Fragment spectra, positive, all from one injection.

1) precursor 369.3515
> 70 %: 369.351 [C27H45+ precursor]. 30–70 %: 95.085 [C7H11+],109.101 [C8H13+],135.117 [C10H15+],147.117 [C11H15+],161.132 [C12H17+]. 10–30 %: 81.070 [C6H9+],83.085 [C6H11+],149.132 [C11H17+],175.148 [C13H19+].
Call: The ion is C27H45+. Confidence 1.00. Retention 9 s.

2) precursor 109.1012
> 70 %: 67.054 [C5H7+],109.101 [C8H13+ precursor]. 30–70 %: 87.004. 10–30 %: 80.058,81.070 [C6H9+]. ≤ 10 %: 55.055 [C4H7+],67.935,68.058,77.999,79.054 [C6H7+].
Call: The ion is C8H13+. Confidence 1.00. Retention 9 s.

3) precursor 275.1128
> 70 %: 159.065 [C7H11O4+]. 10–30 %: 57.034 [C3H5O+],117.055 [C5H9O3+]. ≤ 10 %: 61.029,97.065 [C6H9O+],99.044,160.069,275.111 [C12H19O7+ precursor].
Call: C12H19O7+ fits the precursor and fragments; [M+H]+ of C12H18O7. Structure not assigned. Retention 10 s.

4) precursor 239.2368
> 70 %: 57.070 [C4H9+],71.086 [C5H11+],81.070 [C6H9+],95.086 [C7H11+]. 30–70 %: 67.054 [C5H7+],69.070 [C5H9+],83.086 [C6H11+],85.101 [C6H13+],109.101 [C8H13+],125.015.
Call: The ion is C16H31O+. Confidence 1.00. Retention 11 s.

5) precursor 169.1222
> 70 %: 81.070 [C6H9+],95.085 [C7H11+]. 30–70 %: 57.034 [C3H5O+],67.054 [C5H7+],107.086 [C8H11+],109.101 [C8H13+],128.951,146.961,169.122 [C10H17O2+ precursor]. 10–30 %: 123.117 [C9H15+].
Call: The ion is C10H17O2+. Confidence 1.00. Retention 12 s.

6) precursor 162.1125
> 70 %: 162.112 [C7H16NO3+ precursor]. 10–30 %: 60.081 [C3H10N+],103.039 [C4H7O3+]. ≤ 10 %: 85.028 [C4H5O2+],102.091 [C5H12NO+],104.042.
Call: The ion is C7H16NO3+. Confidence 1.00. Retention 18 s.

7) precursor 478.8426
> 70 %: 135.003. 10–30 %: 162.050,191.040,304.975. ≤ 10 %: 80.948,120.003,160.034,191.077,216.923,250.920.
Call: Not annotated. Retention 20 s.

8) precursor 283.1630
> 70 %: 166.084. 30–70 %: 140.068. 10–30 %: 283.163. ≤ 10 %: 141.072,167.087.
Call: No annotation. Retention 20 s.

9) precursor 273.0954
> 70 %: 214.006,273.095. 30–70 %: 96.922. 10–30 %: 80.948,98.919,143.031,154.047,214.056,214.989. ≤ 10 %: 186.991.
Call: Not annotated. Retention 21 s.

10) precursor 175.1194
> 70 %: 175.119 [C6H15N4O2+ precursor]. 30–70 %: 60.056,70.065 [C4H8N+],116.071 [C5H10NO2+]. 10–30 %: 112.076,130.097 [C5H12N3O+],158.092 [C6H12N3O2+],159.076. ≤ 10 %: 113.071 [C5H9N2O+],114.055.
Call: C6H14N4O2, [M+H]+: Arginine or an isomer (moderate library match). N=C(N)NCCCC(N)C(=O)O. Retention 22 s.

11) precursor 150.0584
> 70 %: 104.053 [C4H10NS+]. 30–70 %: 56.050 [C3H6N+],133.032 [C5H9O2S+]. 10–30 %: 61.011 [C2H5S+],102.055 [C4H8NO2+],150.058 [C5H12NO2S+ precursor]. ≤ 10 %: 74.060 [C3H8NO+],87.026 [C4H7S+],105.057,134.035.
Call: Neutral formula C5H11NO2S ([M+H]+); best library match Methionine, SMILES CSCCC(N)C(=O)O. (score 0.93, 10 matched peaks). Retention 24 s.

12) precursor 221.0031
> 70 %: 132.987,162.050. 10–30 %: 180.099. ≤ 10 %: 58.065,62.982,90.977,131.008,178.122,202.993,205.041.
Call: No confident match or formula. Retention 25 s.

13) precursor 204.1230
> 70 %: 85.028 [C4H5O2+ acylcarnitine marker],204.123 [C9H18NO4+ precursor]. 10–30 %: 60.081 [C3H10N+ protonated trimethylamine],145.049 [C6H9O4+]. ≤ 10 %: 86.032,144.102 [C7H14NO2+].
Call: Acetylcarnitine, C9H18NO4, [M]+, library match (level 2). SMILES CC(=O)OC(CC(=O)O)C[N+](C)(C)C Shorthand CAR 2:0. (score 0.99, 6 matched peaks). Retention 27 s.

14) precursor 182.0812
> 70 %: 136.076 [C8H10NO+]. 30–70 %: 165.055 [C9H9O3+]. 10–30 %: 119.049 [C8H7O+],123.044 [C7H7O2+],147.044 [C9H7O2+]. ≤ 10 %: 91.054 [C7H7+],124.047,137.079,166.058,182.081 [C9H12NO3+ precursor].
Call: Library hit: Tyrosine; C9H11NO3; [M+H]+; NC(Cc1ccc(O)cc1)C(=O)O. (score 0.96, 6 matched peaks). Retention 27 s.

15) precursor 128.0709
> 70 %: 82.065 [C5H8N+],128.071 [C6H10NO2+ precursor]. 10–30 %: 57.045,84.015,84.044 [C4H6NO+],86.060 [C4H8NO+],100.076 [C5H10NO+]. ≤ 10 %: 55.055 [C4H7+],69.034 [C4H5O+],110.060 [C6H8NO+].
Call: The ion is C6H10NO2+. Confidence 1.00. Retention 30 s.

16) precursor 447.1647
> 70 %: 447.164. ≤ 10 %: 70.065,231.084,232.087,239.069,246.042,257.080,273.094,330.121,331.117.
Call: No confident match or formula. Retention 35 s.

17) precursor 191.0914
> 70 %: 57.034 [C3H5O+],75.044 [C3H7O2+]. 10–30 %: 131.070 [C6H11O3+]. ≤ 10 %: 58.037,59.049,76.047,87.044 [C4H7O2+],101.060,149.081 [C6H13O4+],191.092 [C8H15O5+ precursor].
Call: The ion is C8H15O5+. Confidence 0.99. Retention 36 s.

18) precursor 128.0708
> 70 %: 82.065 [C5H8N+],128.071 [C6H10NO2+ precursor]. 10–30 %: 57.045,86.060 [C4H8NO+],100.076 [C5H10NO+]. ≤ 10 %: 55.055 [C4H7+],69.034 [C4H5O+],81.070,84.044 [C4H6NO+],110.060 [C6H8NO+].
Call: The ion is C6H10NO2+. Confidence 1.00. Retention 42 s.

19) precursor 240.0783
> 70 %: 205.042 [C12H10ClO+]. 30–70 %: 163.031 [C10H8Cl+],177.047 [C11H10Cl+],223.052 [C12H12ClO2+],240.078 [C12H15ClNO2+ precursor]. 10–30 %: 138.994 [C7H4ClO+],179.026 [C10H8ClO+],195.057 [C11H12ClO+],206.045,209.054.
Call: Ion formula probably C12H15ClNO2+. Confidence 0.73. Retention 45 s.

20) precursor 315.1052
> 70 %: 315.105 [C12H20NaO8+ precursor]. 10–30 %: 255.084 [C10H16NaO6+]. ≤ 10 %: 80.948,117.055 [C5H9O3+],135.003,159.028,196.094,233.102 [C10H17O6+],256.087,273.057 [C9H14NaO8+].
Call: Ion C12H20NaO8+, likely [M+Na]+ of C12H20O8; structure open. Confidence 0.96. Retention 45 s.
Ranked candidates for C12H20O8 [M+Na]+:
  [3-(2,3-diacetyloxypropoxy)-2-hydroxypropyl] acetate, CC(=O)OCC(O)COCC(COC(C)=O)OC(C)=O, p=0.33
  CC(=O)OCC(COCC(CO)OC(C)=O)OC(C)=O, p=0.16
  [2-(2,3-diacetyloxypropoxy)-3-hydroxypropyl] acetate, CC(=O)OCC(CO)OCC(COC(C)=O)OC(C)=O, p=0.09
  [3-acetyloxy-2-(2-acetyloxy-1-methoxyethoxy)propyl] acetate, COC(COC(C)=O)OC(COC(C)=O)COC(C)=O, p=0.03
  not listed, p=0.39

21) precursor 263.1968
> 70 %: 174.149 [C9H20NO2+]. 30–70 %: 130.086 [C6H12NO2+],263.197 [C12H27N2O4+ precursor]. 10–30 %: 156.138 [C9H18NO+]. ≤ 10 %: 72.044 [C3H6NO+],98.096 [C6H12N+],114.091,116.107,131.090,175.152.
Call: Ion C12H27N2O4+, likely [M+H]+ of C12H26N2O4; structure open. Confidence 0.97. Retention 50 s.

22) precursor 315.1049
> 70 %: 315.105 [C12H20NaO8+ precursor]. 10–30 %: 255.084 [C10H16NaO6+]. ≤ 10 %: 57.034 [C3H5O+],80.948,113.060,117.055 [C5H9O3+],135.003,173.081 [C8H13O4+],233.102 [C10H17O6+],256.087.
Call: Ion C12H20NaO8+, likely [M+Na]+ of C12H20O8; structure open. Confidence 0.97. Retention 50 s.
Ranked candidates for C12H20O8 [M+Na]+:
  [3-(2,3-diacetyloxypropoxy)-2-hydroxypropyl] acetate, CC(=O)OCC(O)COCC(COC(C)=O)OC(C)=O, p=0.33
  CC(=O)OCC(COCC(CO)OC(C)=O)OC(C)=O, p=0.16
  [2-(2,3-diacetyloxypropoxy)-3-hydroxypropyl] acetate, CC(=O)OCC(CO)OCC(COC(C)=O)OC(C)=O, p=0.09
  [3-acetyloxy-2-(2-acetyloxy-1-methoxyethoxy)propyl] acetate, COC(COC(C)=O)OC(COC(C)=O)COC(C)=O, p=0.03
  not listed, p=0.39

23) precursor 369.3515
> 70 %: 369.351 [C27H45+ precursor]. 30–70 %: 109.101 [C8H13+],135.117 [C10H15+],147.117 [C11H15+],161.132 [C12H17+]. 10–30 %: 81.070 [C6H9+],83.085 [C6H11+],95.085 [C7H11+],149.132 [C11H17+],175.148 [C13H19+].
Call: The ion is C27H45+. Confidence 1.00. Retention 51 s.

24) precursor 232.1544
> 70 %: 85.028 [C4H5O2+],232.154 [C11H22NO4+ precursor]. 30–70 %: 117.055 [C5H9O3+],173.081 [C8H13O4+]. 10–30 %: 57.034 [C3H5O+],60.081 [C3H10N+]. ≤ 10 %: 61.029,86.032,113.060 [C6H9O2+],191.091.
Call: acylcarnitine; CAR 4:0; C11H21NO4; [M+H]+. Retention 54 s.

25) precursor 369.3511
> 70 %: 369.351 [C27H45+ precursor]. 30–70 %: 147.117 [C11H15+],161.132 [C12H17+]. 10–30 %: 81.070 [C6H9+],83.085 [C6H11+],95.086 [C7H11+],109.101 [C8H13+],123.117 [C9H15+],135.117 [C10H15+],175.148 [C13H19+].
Call: The ion is C27H45+. Confidence 1.00. Retention 57 s.

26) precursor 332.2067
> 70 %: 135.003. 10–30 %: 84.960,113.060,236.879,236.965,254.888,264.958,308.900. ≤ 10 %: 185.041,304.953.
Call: Unassigned. Retention 58 s.

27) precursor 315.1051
> 70 %: 315.105 [C12H20NaO8+ precursor]. 10–30 %: 255.084 [C10H16NaO6+]. ≤ 10 %: 57.034,91.054,95.085 [C7H11+],117.055 [C5H9O3+],135.003,177.956,233.102 [C10H17O6+],256.087.
Call: Ion C12H20NaO8+, likely [M+Na]+ of C12H20O8; structure open. Likely class: Glycerolipids. Confidence 0.97. Retention 62 s.
Ranked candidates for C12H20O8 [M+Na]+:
  [3-(2,3-diacetyloxypropoxy)-2-hydroxypropyl] acetate, CC(=O)OCC(O)COCC(COC(C)=O)OC(C)=O, p=0.33
  CC(=O)OCC(COCC(CO)OC(C)=O)OC(C)=O, p=0.16
  [2-(2,3-diacetyloxypropoxy)-3-hydroxypropyl] acetate, CC(=O)OCC(CO)OCC(COC(C)=O)OC(C)=O, p=0.09
  [3-acetyloxy-2-(2-acetyloxy-1-methoxyethoxy)propyl] acetate, COC(COC(C)=O)OC(COC(C)=O)COC(C)=O, p=0.03
  not listed, p=0.39

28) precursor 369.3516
> 70 %: 369.351 [C27H45+ precursor]. 30–70 %: 109.101 [C8H13+],135.117 [C10H15+],147.117 [C11H15+],161.132 [C12H17+]. 10–30 %: 81.070 [C6H9+],83.085 [C6H11+],95.085 [C7H11+],149.132 [C11H17+],175.148 [C13H19+].
Call: Level 4: C27H45+. Retention 64 s.

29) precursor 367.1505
> 70 %: 188.071 [C11H10NO2+]. 30–70 %: 229.097 [C13H13N2O2+],349.139. 10–30 %: 132.081 [C9H10N+],144.081 [C10H10N+],146.060 [C9H8NO+],156.081 [C11H10N+],230.081 [C13H12NO3+],247.107,332.112 [C17H18NO6+].
Call: Level 3: C17H22N2O7 | [M+H]+ | 1-beta-D-Glucopyranosyl-L-tryptophan or isomer | NC(Cc1cn(C2OC(CO)C(O)C(O)C2O)c2ccccc12)C(=O)O. Retention 68 s.

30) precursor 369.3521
> 70 %: 369.351 [C27H45+ precursor]. 30–70 %: 135.117 [C10H15+],147.117 [C11H15+],161.132 [C12H17+]. 10–30 %: 81.070 [C6H9+],95.086 [C7H11+],109.101 [C8H13+],123.117 [C9H15+],149.133 [C11H17+],175.148 [C13H19+].
Call: The ion is C27H45+. Confidence 1.00. Retention 72 s.

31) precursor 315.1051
> 70 %: 315.105 [C12H20NaO8+ precursor]. 10–30 %: 255.084 [C10H16NaO6+]. ≤ 10 %: 113.060,117.055 [C5H9O3+],135.003,173.081,232.928,233.102 [C10H17O6+],256.088,264.932.
Call: Ion C12H20NaO8+, likely [M+Na]+ of C12H20O8; structure open. Likely class: Glycerolipids. Confidence 0.99. Retention 73 s.
Ranked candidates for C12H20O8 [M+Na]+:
  [3-(2,3-diacetyloxypropoxy)-2-hydroxypropyl] acetate, CC(=O)OCC(O)COCC(COC(C)=O)OC(C)=O, p=0.30
  CC(=O)OCC(COCC(CO)OC(C)=O)OC(C)=O, p=0.18
  [2-(2,3-diacetyloxypropoxy)-3-hydroxypropyl] acetate, CC(=O)OCC(CO)OCC(COC(C)=O)OC(C)=O, p=0.08
  [3-acetyloxy-2-(2-acetyloxy-1-methoxyethoxy)propyl] acetate, COC(COC(C)=O)OC(COC(C)=O)COC(C)=O, p=0.04
  not listed, p=0.40

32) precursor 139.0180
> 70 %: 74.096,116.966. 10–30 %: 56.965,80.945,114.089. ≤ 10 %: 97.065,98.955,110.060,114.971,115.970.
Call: No annotation. Retention 73 s.

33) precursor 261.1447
> 70 %: 86.096 [C5H12N+],132.102 [C6H14NO2+]. 30–70 %: 261.145 [C11H21N2O5+ precursor]. 10–30 %: 84.044 [C4H6NO+],130.050 [C5H8NO3+],198.112 [C10H16NO3+],244.118 [C11H18NO5+]. ≤ 10 %: 87.100,133.105,170.118 [C9H16NO2+].
Call: [M+H]+, C11H20N2O5, CC(C)CC(NC(=O)CCC(N)C(=O)O)C(=O)O, gamma-Glutamylleucine [level 2] No standard was run, so an isomer is possible. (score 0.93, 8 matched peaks). Retention 74 s.

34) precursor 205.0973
> 70 %: 188.070 [C11H10NO2+]. 30–70 %: 146.060 [C9H8NO+]. 10–30 %: 189.074. ≤ 10 %: 118.065 [C8H8N+],132.081 [C9H10N+],144.081 [C10H10N+],147.063,159.092 [C10H11N2+],170.060 [C11H8NO+],205.097 [C11H13N2O2+ precursor].
Call: Tryptophan, C11H12N2O2, [M+H]+, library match (level 2). SMILES NC(Cc1c[nH]c2ccccc12)C(=O)O The spectrum does not separate it from O=C(O)CNCc1c[nH]c2ccccc12. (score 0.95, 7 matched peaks). Retention 76 s.

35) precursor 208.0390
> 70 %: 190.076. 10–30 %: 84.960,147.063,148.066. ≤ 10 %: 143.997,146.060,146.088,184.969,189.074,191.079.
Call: No annotation. Retention 77 s.

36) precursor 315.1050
> 70 %: 315.105 [C12H20NaO8+ precursor]. 10–30 %: 255.084 [C10H16NaO6+]. ≤ 10 %: 57.034,113.060,117.055 [C5H9O3+],130.065,173.081,232.927,233.102 [C10H17O6+],256.087.
Call: Ion C12H20NaO8+, likely [M+Na]+ of C12H20O8; structure open. Confidence 0.98. Retention 80 s.
Ranked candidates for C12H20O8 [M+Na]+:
  [3-(2,3-diacetyloxypropoxy)-2-hydroxypropyl] acetate, CC(=O)OCC(O)COCC(COC(C)=O)OC(C)=O, p=0.33
  CC(=O)OCC(COCC(CO)OC(C)=O)OC(C)=O, p=0.16
  [2-(2,3-diacetyloxypropoxy)-3-hydroxypropyl] acetate, CC(=O)OCC(CO)OCC(COC(C)=O)OC(C)=O, p=0.09
  [3-acetyloxy-2-(2-acetyloxy-1-methoxyethoxy)propyl] acetate, COC(COC(C)=O)OC(COC(C)=O)COC(C)=O, p=0.03
  not listed, p=0.39

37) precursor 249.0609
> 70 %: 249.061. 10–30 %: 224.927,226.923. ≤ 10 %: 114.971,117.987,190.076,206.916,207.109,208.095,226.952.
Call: No confident match or formula. Retention 81 s.

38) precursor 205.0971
> 70 %: 188.071 [C11H10NO2+]. 30–70 %: 146.060 [C9H8NO+]. 10–30 %: 189.074. ≤ 10 %: 132.081 [C9H10N+],144.081 [C10H10N+],147.063,159.092 [C10H11N2+],170.060 [C11H8NO+],205.097 [C11H13N2O2+ precursor].
Call: Putatively Tryptophan (C11H12N2O2, [M+H]+): NC(Cc1c[nH]c2ccccc12)C(=O)O Ambiguous: O=C(O)CNCc1c[nH]c2ccccc12 fits too. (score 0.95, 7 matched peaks). Retention 81 s.

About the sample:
Sample origin: Baboon
Acquired on: Q Exactive
Preparation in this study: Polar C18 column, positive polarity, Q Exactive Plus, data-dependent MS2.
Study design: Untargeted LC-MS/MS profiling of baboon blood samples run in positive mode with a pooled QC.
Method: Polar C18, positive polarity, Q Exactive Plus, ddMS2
Material: blood
Study: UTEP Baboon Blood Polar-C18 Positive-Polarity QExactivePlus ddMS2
